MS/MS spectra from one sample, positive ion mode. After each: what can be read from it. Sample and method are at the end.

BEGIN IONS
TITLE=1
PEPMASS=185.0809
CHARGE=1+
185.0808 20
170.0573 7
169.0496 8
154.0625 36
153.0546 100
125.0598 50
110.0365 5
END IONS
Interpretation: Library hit: 3,4,5-Trimethoxyphenol; C9H12O4; [M+H]+; c1(O)cc(OC)c(OC)c(OC)c1. Isomers are not excluded. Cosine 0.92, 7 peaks. Retention 87 s.
Annotated peaks: m/z 125.0598 C7H9O2+ loss of C2H4O2; m/z 153.0546 C8H9O3+ loss of CH4O; m/z 154.0625 C8H10O3+•; m/z 185.0808 precursor

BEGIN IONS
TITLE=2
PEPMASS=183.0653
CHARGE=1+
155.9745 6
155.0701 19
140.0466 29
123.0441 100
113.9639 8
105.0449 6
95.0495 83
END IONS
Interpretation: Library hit: Syringaldehyde; C9H10O4; [M+H]+; c1(C=O)cc(OC)c(O)c(OC)c1. Retention 118 s.
Annotated peaks: m/z 95.0495 C6H7O+ loss of C3H4O3; m/z 123.0441 C7H7O2+ loss of C2H4O2; m/z 140.0466 C7H8O3+•; m/z 155.0701 C8H11O3+ loss of CO

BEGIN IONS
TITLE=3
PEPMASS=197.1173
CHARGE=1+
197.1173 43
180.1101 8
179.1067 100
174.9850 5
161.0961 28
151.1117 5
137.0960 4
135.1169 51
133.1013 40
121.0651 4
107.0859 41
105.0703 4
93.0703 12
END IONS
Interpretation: Neutral formula C11H16O3 ([M+H]+); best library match Loliolide, SMILES CC1(C)CC(O)CC2(C)OC(=O)C=C12. A positional isomer or stereoisomer could give the same spectrum. Class: Organoheterocyclic compounds / Benzofurans. Retention 135 s.
Annotated peaks: m/z 93.0703 C7H9+; m/z 105.0703 C8H9+ loss of C3H8O3; m/z 107.0859 C8H11+ loss of C3H6O3; m/z 121.0651 C8H9O+ loss of C3H8O2; m/z 137.0960 C9H13O+ loss of C2H4O2; m/z 151.1117 C10H15O+ loss of CH2O2; m/z 161.0961 C11H13O+ loss of 2 H2O; m/z 179.1067 C11H15O2+ loss of H2O; m/z 197.1173 precursor

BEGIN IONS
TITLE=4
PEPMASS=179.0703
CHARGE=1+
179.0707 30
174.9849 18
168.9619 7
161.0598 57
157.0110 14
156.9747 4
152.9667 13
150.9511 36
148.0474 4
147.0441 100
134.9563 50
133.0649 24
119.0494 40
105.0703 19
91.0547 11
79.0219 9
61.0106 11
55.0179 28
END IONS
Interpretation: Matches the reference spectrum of Coniferyl aldehyde. Formula C10H10O3, ion [M+H]+, structure COc1cc(C=CC=O)ccc1O. Isomers are not excluded. Compound class: Phenols. Retention 140 s.
Annotated peaks: m/z 55.0179 C3H3O+; m/z 91.0547 C7H7+ benzyl/tropylium; m/z 105.0703 C8H9+ loss of C2H2O3; m/z 119.0494 C8H7O+ loss of C2H4O2; m/z 133.0649 C9H9O+ loss of CH2O2; m/z 147.0441 C9H7O2+ coumaroyl acylium; m/z 161.0598 C10H9O2+ loss of H2O; m/z 179.0707 precursor

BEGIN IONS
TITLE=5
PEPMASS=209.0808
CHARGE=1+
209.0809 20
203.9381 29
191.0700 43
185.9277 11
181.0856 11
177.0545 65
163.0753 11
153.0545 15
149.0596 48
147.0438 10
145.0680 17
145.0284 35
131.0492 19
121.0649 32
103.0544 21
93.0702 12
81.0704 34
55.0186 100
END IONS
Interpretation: [M+H]+ of C11H12O4. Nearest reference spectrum Sinapaldehyde, COc1cc(C=CC=O)cc(OC)c1O; the fit is partial, so an isomer is as likely. Retention 140 s.
Annotated peaks: m/z 55.0186 C3H3O+; m/z 93.0702 C7H9+; m/z 103.0544 C8H7+; m/z 121.0649 C8H9O+ loss of C3H4O3; m/z 131.0492 C9H7O+ loss of C2H6O3; m/z 145.0284 C9H5O2+ loss of C2H8O2; m/z 147.0438 C9H7O2+ loss of C2H6O2; m/z 149.0596 C9H9O2+ loss of C2H4O2; m/z 153.0545 C8H9O3+ loss of C3H4O; m/z 177.0545 C10H9O3+ loss of CH4O; m/z 191.0700 C11H11O3+ loss of H2O; m/z 209.0809 precursor

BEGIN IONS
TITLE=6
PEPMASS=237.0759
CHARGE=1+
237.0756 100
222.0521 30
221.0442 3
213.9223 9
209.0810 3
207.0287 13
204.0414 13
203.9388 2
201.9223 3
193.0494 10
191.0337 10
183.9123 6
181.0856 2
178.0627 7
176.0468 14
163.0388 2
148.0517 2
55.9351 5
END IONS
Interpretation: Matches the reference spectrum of 6,7,8-trimethoxychromen-2-one. Formula C12H12O5, ion [M+H]+, structure COc1cc2ccc(=O)oc2c(OC)c1OC. Retention 175 s.
Annotated peaks: m/z 163.0388 C9H7O3+ loss of C3H6O2; m/z 176.0468 C10H8O3+•; m/z 178.0627 C10H10O3+•; m/z 181.0856 C10H13O3+ loss of C2O2; m/z 191.0337 C10H7O4+ loss of C2H6O; m/z 193.0494 C10H9O4+ loss of C2H4O; m/z 204.0414 C11H8O4+•; m/z 207.0287 C10H7O5+ loss of C2H6; m/z 209.0810 C11H13O4+ loss of CO; m/z 221.0442 C11H9O5+ loss of CH4; m/z 222.0521 C11H10O5+•; m/z 237.0756 precursor

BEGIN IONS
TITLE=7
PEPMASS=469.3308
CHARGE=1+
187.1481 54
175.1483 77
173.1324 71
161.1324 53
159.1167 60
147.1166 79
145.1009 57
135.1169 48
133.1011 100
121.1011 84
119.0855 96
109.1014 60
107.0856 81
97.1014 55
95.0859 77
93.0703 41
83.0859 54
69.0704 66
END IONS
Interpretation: Level 3: C30H44O4 | [M+H]+ | C1CC2(C)CCC3(C)C(=C2CC1(C)C(=O)O)CC(=O)C1C2(C)CCC(=O)C(C)(C)C2CCC13C or isomer. Retention 186 s.
Annotated peaks: m/z 69.0704 C5H9+; m/z 93.0703 C7H9+; m/z 95.0859 C7H11+; m/z 107.0856 C8H11+; m/z 109.1014 C8H13+; m/z 119.0855 C9H11+

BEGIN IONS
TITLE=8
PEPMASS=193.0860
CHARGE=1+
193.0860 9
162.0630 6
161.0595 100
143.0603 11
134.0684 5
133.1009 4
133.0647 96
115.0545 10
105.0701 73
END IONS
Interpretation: Neutral formula C11H14O4 ([M+H-H2O]+); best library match Sinapyl alcohol, SMILES COc1cc(C=CCO)cc(OC)c1O. Class: Benzenoids > Phenols. Retention 190 s.
Annotated peaks: m/z 105.0701 C8H9+ loss of C3H4O3; m/z 115.0545 C9H7+ loss of C2H6O3; m/z 133.0647 C9H9O+ loss of C2H4O2; m/z 161.0595 C10H9O2+ loss of CH4O; m/z 193.0860 precursor

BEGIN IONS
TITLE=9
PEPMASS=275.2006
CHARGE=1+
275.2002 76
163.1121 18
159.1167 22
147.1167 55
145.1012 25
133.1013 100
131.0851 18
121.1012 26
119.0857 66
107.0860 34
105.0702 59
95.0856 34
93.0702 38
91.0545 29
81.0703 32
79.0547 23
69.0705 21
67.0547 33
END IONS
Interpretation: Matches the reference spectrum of FA 18:4;O: C18H28O3, ion [M+H-H2O]+. Only the carbons, unsaturation and extra oxygens of the chain are known. Belongs to fatty acid. Retention 200 s.
Annotated peaks: m/z 67.0547 C5H7+; m/z 69.0705 C5H9+; m/z 79.0547 C6H7+; m/z 81.0703 C6H9+; m/z 91.0545 C7H7+; m/z 93.0702 C7H9+; m/z 95.0856 C7H11+; m/z 105.0702 C8H9+; m/z 107.0860 C8H11+; m/z 119.0857 C9H11+; m/z 131.0851 C10H11+; m/z 163.1121 C11H15O+; m/z 275.2002 precursor

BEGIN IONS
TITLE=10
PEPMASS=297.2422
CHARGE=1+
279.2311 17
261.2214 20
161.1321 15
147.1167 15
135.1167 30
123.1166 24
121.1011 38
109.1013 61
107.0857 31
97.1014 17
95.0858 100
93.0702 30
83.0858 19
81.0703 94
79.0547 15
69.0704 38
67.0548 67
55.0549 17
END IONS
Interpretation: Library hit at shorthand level: FA 18:2;O | C18H32O3 | [M+H]+. Only the carbons, unsaturation and extra oxygens of the chain are known. Retention 207 s.
Annotated peaks: m/z 55.0549 C4H7+; m/z 67.0548 C5H7+; m/z 69.0704 C5H9+; m/z 79.0547 C6H7+; m/z 81.0703 C6H9+; m/z 83.0858 C6H11+; m/z 93.0702 C7H9+; m/z 95.0858 C7H11+; m/z 97.1014 C7H13+; m/z 107.0857 C8H11+; m/z 109.1013 C8H13+; m/z 261.2214 C18H29O+ loss of 2 H2O; m/z 279.2311 C18H31O2+ loss of H2O

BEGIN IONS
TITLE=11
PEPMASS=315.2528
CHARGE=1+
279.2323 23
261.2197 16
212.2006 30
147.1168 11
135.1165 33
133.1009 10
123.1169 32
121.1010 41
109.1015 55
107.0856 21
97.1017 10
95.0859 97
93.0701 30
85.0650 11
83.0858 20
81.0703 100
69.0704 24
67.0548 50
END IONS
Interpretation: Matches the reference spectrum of FA 18:1;O2: C18H34O4, ion [M+H]+. Retention 207 s.
Annotated peaks: m/z 67.0548 C5H7+; m/z 69.0704 C5H9+; m/z 81.0703 C6H9+; m/z 83.0858 C6H11+; m/z 85.0650 C5H9O+; m/z 93.0701 C7H9+; m/z 95.0859 C7H11+; m/z 97.1017 C7H13+; m/z 107.0856 C8H11+; m/z 109.1015 C8H13+; m/z 279.2323 C18H31O2+ loss of 2 H2O

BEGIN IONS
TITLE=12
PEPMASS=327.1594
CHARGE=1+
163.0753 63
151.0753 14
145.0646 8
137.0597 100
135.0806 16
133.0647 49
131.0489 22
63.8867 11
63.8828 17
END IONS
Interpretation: [M+H-2H2O]+ of Secoisolariciresinol (C20H26O6); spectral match. COc1cc(CC(CO)C(CO)Cc2ccc(O)c(OC)c2)ccc1O. (Dibenzylbutane lignans). Retention 215 s.
Annotated peaks: m/z 131.0489 C9H7O+; m/z 133.0647 C9H9O+; m/z 135.0806 C9H11O+; m/z 137.0597 C8H9O2+ (*Cc1ccc(O)c(OC)c1); m/z 145.0646 C10H9O+; m/z 151.0753 C9H11O2+; m/z 163.0753 C10H11O2+

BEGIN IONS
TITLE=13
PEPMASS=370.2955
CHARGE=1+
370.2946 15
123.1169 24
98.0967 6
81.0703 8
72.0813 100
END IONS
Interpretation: [M+H]+ of Methyl 1,2,2,6,6-pentamethyl-4-piperidinyl sebacate (C21H39NO4); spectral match. COC(=O)CCCCCCCCC(=O)OC1CC(C)(C)N(C)C(C)(C)C1 A positional isomer or stereoisomer could give the same spectrum. Retention 217 s.
Annotated peaks: m/z 72.0813 C4H10N+; m/z 81.0703 C6H9+; m/z 98.0967 C6H12N+; m/z 370.2946 precursor

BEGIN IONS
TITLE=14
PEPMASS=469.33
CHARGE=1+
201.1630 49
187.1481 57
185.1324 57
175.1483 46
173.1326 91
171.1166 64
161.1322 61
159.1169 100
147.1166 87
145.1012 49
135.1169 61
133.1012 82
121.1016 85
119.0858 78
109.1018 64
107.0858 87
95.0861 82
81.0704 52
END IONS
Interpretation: [M+H]+ of C30H44O4; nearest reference CC1(C(=O)O)CCC2(C)CCC3(C)C(=C2C1)CC(=O)C1C2(C)CCC(=O)C(C)(C)C2CCC13C, or a close isomer. Retention 248 s.
Annotated peaks: m/z 81.0704 C6H9+; m/z 95.0861 C7H11+; m/z 107.0858 C8H11+; m/z 109.1018 C8H13+; m/z 119.0858 C9H11+; m/z 171.1166 C13H15+

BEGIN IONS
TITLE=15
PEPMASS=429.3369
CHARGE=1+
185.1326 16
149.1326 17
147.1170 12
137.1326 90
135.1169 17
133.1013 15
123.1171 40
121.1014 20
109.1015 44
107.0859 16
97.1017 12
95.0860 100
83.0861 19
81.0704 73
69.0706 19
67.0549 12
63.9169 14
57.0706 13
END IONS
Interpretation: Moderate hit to Ergosterol peroxide, CC(C)C(C)C=CC(C)C1CCC2C1(C)CCC1C23C=CC2(CC(O)CCC12C)OO3; C28H44O3 as [M+H]+. The formula is firmer than the structure. Retention 264 s.
Annotated peaks: m/z 57.0706 C4H9+; m/z 67.0549 C5H7+; m/z 69.0706 C5H9+; m/z 81.0704 C6H9+; m/z 83.0861 C6H11+; m/z 95.0860 C7H11+; m/z 97.1017 C7H13+; m/z 107.0859 C8H11+; m/z 109.1015 C8H13+; m/z 137.1326 C10H17+

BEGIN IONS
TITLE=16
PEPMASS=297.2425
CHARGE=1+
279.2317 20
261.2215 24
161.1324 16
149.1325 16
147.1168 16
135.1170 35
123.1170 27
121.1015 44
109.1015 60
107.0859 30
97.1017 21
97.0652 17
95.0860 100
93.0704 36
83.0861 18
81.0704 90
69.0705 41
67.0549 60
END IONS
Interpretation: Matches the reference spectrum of FA 18:2;O: C18H32O3, ion [M+H]+. Retention 266 s.
Annotated peaks: m/z 67.0549 C5H7+; m/z 69.0705 C5H9+; m/z 81.0704 C6H9+; m/z 83.0861 C6H11+; m/z 93.0704 C7H9+; m/z 95.0860 C7H11+; m/z 97.0652 C6H9O+; m/z 97.1017 C7H13+; m/z 107.0859 C8H11+; m/z 109.1015 C8H13+; m/z 261.2215 C18H29O+ loss of 2 H2O; m/z 279.2317 C18H31O2+ loss of H2O

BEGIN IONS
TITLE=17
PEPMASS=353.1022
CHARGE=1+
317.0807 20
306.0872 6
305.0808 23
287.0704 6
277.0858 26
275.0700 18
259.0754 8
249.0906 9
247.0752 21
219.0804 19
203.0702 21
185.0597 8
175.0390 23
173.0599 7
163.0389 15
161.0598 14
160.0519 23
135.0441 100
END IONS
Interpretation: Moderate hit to Savinin, O=C1OCC(Cc2ccc3c(c2)OCO3)C1=Cc1ccc2c(c1)OCO2; C20H16O6 as [M+H]+. The formula is firmer than the structure. Belongs to Furanoid lignans. Retention 280 s.
Annotated peaks: m/z 135.0441 C8H7O2+; m/z 160.0519 C10H8O2+•; m/z 161.0598 C10H9O2+; m/z 163.0389 C9H7O3+; m/z 173.0599 C11H9O2+; m/z 175.0390 C10H7O3+; m/z 185.0597 C12H9O2+; m/z 219.0804 C16H11O+; m/z 247.0752 C17H11O2+; m/z 249.0906 C17H13O2+; m/z 259.0754 C18H11O2+ loss of C2H6O4; m/z 275.0700 C18H11O3+ loss of C2H6O3; m/z 277.0858 C18H13O3+ loss of C2H4O3; m/z 287.0704 C19H11O3+ loss of CH6O3; m/z 305.0808 C19H13O4+ loss of CH4O2; m/z 317.0807 C20H13O4+ loss of 2 H2O

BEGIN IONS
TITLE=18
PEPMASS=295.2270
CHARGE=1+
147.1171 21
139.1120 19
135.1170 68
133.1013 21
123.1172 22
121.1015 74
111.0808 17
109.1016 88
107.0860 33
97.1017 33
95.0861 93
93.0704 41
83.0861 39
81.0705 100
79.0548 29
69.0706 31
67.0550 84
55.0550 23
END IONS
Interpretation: [M+H]+ of C18H30O3. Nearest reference: FA 18:3;O; the fit is partial. Only the carbons, unsaturation and extra oxygens of the chain are known. Retention 281 s.
Annotated peaks: m/z 55.0550 C4H7+; m/z 67.0550 C5H7+; m/z 69.0706 C5H9+; m/z 79.0548 C6H7+; m/z 81.0705 C6H9+; m/z 83.0861 C6H11+; m/z 93.0704 C7H9+; m/z 95.0861 C7H11+; m/z 97.1017 C7H13+; m/z 107.0860 C8H11+; m/z 109.1016 C8H13+

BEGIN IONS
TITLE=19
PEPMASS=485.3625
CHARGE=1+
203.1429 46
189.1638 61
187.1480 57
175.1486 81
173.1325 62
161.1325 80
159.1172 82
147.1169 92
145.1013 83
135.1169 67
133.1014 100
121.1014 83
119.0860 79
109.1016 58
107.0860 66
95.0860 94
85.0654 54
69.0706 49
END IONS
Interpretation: C31H48O4, [M+H]+: COC(=O)C1(C)CCC2(C)CCC3(C)C(=C2C1)CC(=O)C1C2(C)CCC(O)C(C)(C)C2CCC13C or an isomer (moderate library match). The isomer Methyl glycyrrhetinate (COC(=O)C1(C)CCC2(C)CCC3(C)C(=CC(=O)C4C5(C)CCC(O)C(C)(C)C5CCC43C)C2C1) fits about as well. Retention 290 s.
Annotated peaks: m/z 69.0706 C5H9+; m/z 95.0860 C7H11+; m/z 107.0860 C8H11+; m/z 109.1016 C8H13+; m/z 119.0860 C9H11+; m/z 189.1638 C14H21+

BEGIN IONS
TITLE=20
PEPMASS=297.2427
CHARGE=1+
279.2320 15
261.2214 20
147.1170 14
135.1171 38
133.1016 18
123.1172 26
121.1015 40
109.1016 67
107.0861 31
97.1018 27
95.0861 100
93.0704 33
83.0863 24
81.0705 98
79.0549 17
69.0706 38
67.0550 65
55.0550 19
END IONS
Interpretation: FA 18:1;O2, C18H34O4, [M+H-H2O]+ (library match). The places of the oxygens and of any double bond are not determined. Class: fatty acid. Retention 298 s.
Annotated peaks: m/z 55.0550 C4H7+; m/z 67.0550 C5H7+; m/z 69.0706 C5H9+; m/z 79.0549 C6H7+; m/z 81.0705 C6H9+; m/z 83.0863 C6H11+; m/z 93.0704 C7H9+; m/z 95.0861 C7H11+; m/z 97.1018 C7H13+; m/z 107.0861 C8H11+; m/z 109.1016 C8H13+; m/z 261.2214 C18H29O+ loss of 2 H2O; m/z 279.2320 C18H31O2+ loss of H2O

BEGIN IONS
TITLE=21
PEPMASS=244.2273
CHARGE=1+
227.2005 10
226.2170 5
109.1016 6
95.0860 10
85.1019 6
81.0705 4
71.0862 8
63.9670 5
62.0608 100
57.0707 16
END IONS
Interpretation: Neutral formula C14H29NO2 ([M+H]+); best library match N-lauroylethanolamine, SMILES CCCCCCCCCCCC(=O)NCCO. Chain, branch and double-bond positions are not determined. (Organic nitrogen compounds / Organonitrogen compounds). Retention 307 s.
Annotated peaks: m/z 57.0707 C4H9+; m/z 62.0608 C2H8NO+; m/z 71.0862 C5H11+; m/z 81.0705 C6H9+; m/z 85.1019 C6H13+; m/z 95.0860 C7H11+; m/z 109.1016 C8H13+; m/z 226.2170 C14H28NO+ loss of H2O; m/z 227.2005 C14H27O2+ loss of NH3

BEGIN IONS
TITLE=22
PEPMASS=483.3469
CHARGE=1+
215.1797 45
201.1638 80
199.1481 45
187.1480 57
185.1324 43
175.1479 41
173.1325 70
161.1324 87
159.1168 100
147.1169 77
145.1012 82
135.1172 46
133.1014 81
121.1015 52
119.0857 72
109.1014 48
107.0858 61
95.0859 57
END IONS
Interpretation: C31H46O4, [M+H]+: COC(=O)C1(C)CCC2(C)CCC3(C)C(=CC(=O)C4C5(C)CCC(=O)C(C)(C)C5CCC43C)C2C1 or an isomer (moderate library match). Alternative with the same formula: COC(=O)C1(C)CCC2(C)CCC3(C)C(=C2C1)CC(=O)C1C2(C)CCC(=O)C(C)(C)C2CCC13C. Retention 311 s.
Annotated peaks: m/z 95.0859 C7H11+; m/z 107.0858 C8H11+; m/z 109.1014 C8H13+; m/z 119.0857 C9H11+; m/z 199.1481 C15H19+

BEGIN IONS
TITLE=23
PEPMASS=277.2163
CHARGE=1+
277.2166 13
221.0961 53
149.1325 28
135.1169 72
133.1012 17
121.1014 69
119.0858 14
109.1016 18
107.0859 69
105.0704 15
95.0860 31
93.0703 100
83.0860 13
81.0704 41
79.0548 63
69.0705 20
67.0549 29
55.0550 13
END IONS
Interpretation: Lipid FA 18:3;O (C18H30O3, [M+H-H2O]+), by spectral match. Only the carbons, unsaturation and extra oxygens of the chain are known. Class: fatty acid. Retention 316 s.
Annotated peaks: m/z 55.0550 C4H7+; m/z 67.0549 C5H7+; m/z 69.0705 C5H9+; m/z 79.0548 C6H7+; m/z 81.0704 C6H9+; m/z 83.0860 C6H11+; m/z 93.0703 C7H9+; m/z 95.0860 C7H11+; m/z 105.0704 C8H9+; m/z 107.0859 C8H11+; m/z 109.1016 C8H13+; m/z 119.0858 C9H11+; m/z 277.2166 precursor

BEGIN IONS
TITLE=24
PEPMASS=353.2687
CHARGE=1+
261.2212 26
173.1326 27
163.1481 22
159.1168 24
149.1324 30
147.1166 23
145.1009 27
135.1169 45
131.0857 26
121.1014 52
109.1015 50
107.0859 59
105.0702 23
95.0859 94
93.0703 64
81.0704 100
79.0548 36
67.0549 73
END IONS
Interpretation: C21H36O4, seen as [M+H]+: MG 18:3. Compound class: monoacylglycerol. Retention 322 s.
Annotated peaks: m/z 67.0549 C5H7+; m/z 79.0548 C6H7+; m/z 81.0704 C6H9+; m/z 93.0703 C7H9+; m/z 95.0859 C7H11+; m/z 105.0702 C8H9+; m/z 107.0859 C8H11+; m/z 109.1015 C8H13+; m/z 131.0857 C10H11+; m/z 261.2212 C18H29O+ loss of C3H8O3

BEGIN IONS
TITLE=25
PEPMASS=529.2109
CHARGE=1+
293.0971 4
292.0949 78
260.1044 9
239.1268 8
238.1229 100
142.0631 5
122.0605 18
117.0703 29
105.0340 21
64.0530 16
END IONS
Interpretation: Level 3: C32H30N2O4 | [M+Na]+ | Asperphenamate or isomer | O=C(NC(COC(=O)C(Cc1ccccc1)NC(=O)c1ccccc1)Cc1ccccc1)c1ccccc1. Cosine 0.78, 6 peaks. Retention 323 s.
Annotated peaks: m/z 105.0340 C7H5O+; m/z 117.0703 C9H9+; m/z 122.0605 C7H8NO+; m/z 238.1229 C16H16NO+; m/z 260.1044 C16H15NNaO+; m/z 292.0949 C16H15NNaO3+

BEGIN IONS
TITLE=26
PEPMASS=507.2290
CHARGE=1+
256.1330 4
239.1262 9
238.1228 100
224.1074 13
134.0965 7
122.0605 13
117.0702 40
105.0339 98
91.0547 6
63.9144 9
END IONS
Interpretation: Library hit: Asperphenamate; C32H30N2O4; [M+H]+; O=C(NC(COC(=O)C(Cc1ccccc1)NC(=O)c1ccccc1)Cc1ccccc1)c1ccccc1. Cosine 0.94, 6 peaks. Retention 323 s.
Annotated peaks: m/z 105.0339 C7H5O+ benzoyl; m/z 117.0702 C9H9+; m/z 122.0605 C7H8NO+ (*NC(=O)c1ccccc1); m/z 134.0965 C9H12N+; m/z 224.1074 C15H14NO+ (*C(Cc1ccccc1)NC(=O)c1ccccc1); m/z 238.1228 C16H16NO+ (*CC(Cc1ccccc1)NC(=O)c1ccccc1)

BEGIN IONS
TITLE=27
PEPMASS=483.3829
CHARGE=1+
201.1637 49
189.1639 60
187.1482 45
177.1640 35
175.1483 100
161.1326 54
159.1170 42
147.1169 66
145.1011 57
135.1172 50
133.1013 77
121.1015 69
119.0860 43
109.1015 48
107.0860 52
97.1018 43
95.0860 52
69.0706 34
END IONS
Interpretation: Level 3: C32H50O3 | [M+H]+ | C=C(C)C1CCC2(COC(C)=O)CCC3(C)C(CCC4C5(C)CCC(=O)C(C)(C)C5CCC43C)C12 or isomer. Retention 337 s.
Annotated peaks: m/z 69.0706 C5H9+; m/z 95.0860 C7H11+; m/z 107.0860 C8H11+; m/z 109.1015 C8H13+; m/z 119.0860 C9H11+; m/z 177.1640 C13H21+; m/z 189.1639 C14H21+; m/z 201.1637 C15H21+

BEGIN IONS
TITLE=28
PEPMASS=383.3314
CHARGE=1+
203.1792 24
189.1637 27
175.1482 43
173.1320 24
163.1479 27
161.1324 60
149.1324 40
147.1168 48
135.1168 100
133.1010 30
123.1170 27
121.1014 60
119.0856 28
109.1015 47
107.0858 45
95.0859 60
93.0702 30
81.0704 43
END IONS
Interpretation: Level 2: 24-oxocholesterol (LMST01010133) | C27H44O2 | [M+H-H2O]+ | CC(C)C(=O)CCC(C)C1CCC2C3CC=C4CC(O)CCC4(C)C3CCC12C. Belongs to Lipids and lipid-like molecules > Steroids and steroid derivatives. Retention 338 s.
Annotated peaks: m/z 81.0704 C6H9+; m/z 93.0702 C7H9+; m/z 95.0859 C7H11+; m/z 107.0858 C8H11+; m/z 109.1015 C8H13+; m/z 119.0856 C9H11+; m/z 189.1637 C14H21+; m/z 203.1792 C15H23+

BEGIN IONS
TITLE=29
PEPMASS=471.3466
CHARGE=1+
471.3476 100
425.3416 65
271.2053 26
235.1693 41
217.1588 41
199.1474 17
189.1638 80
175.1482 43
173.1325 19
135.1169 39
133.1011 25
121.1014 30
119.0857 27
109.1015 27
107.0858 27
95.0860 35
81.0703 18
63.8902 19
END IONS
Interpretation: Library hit: enoxolone; C30H46O4; [M+H]+; C1CC2(C)C(C(=O)C=C3C4CC(C)(C(=O)O)CCC4(C)CCC32C)C2(C)CCC(O)C(C)(C)C12. The isomer CC1(C(=O)O)CCC2(C)CCC3(C)C(=C2C1)CC(=O)C1C2(C)CCC(O)C(C)(C)C2CCC13C fits about as well. Retention 345 s.
Annotated peaks: m/z 81.0703 C6H9+; m/z 95.0860 C7H11+; m/z 107.0858 C8H11+; m/z 109.1015 C8H13+; m/z 119.0857 C9H11+; m/z 189.1638 C14H21+; m/z 217.1588 C15H21O+; m/z 235.1693 C15H23O2+; m/z 271.2053 C19H27O+; m/z 425.3416 C29H45O2+ loss of CH2O2; m/z 471.3476 precursor

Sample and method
Organism or sample type: Euphorbiaceae
Mass spectrometer: Q-Exactive Plus
Study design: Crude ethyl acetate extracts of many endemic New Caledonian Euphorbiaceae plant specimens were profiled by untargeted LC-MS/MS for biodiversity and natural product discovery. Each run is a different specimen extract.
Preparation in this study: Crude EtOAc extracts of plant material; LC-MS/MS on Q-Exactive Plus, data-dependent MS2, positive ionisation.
Sample metadata: method: Q-Exactive Plus, ddMS2, positive mode; setting: New Caledonia; extract: ethyl acetate; material: plant crude extract
Study: New Caledonian Euphorbiaceae part2
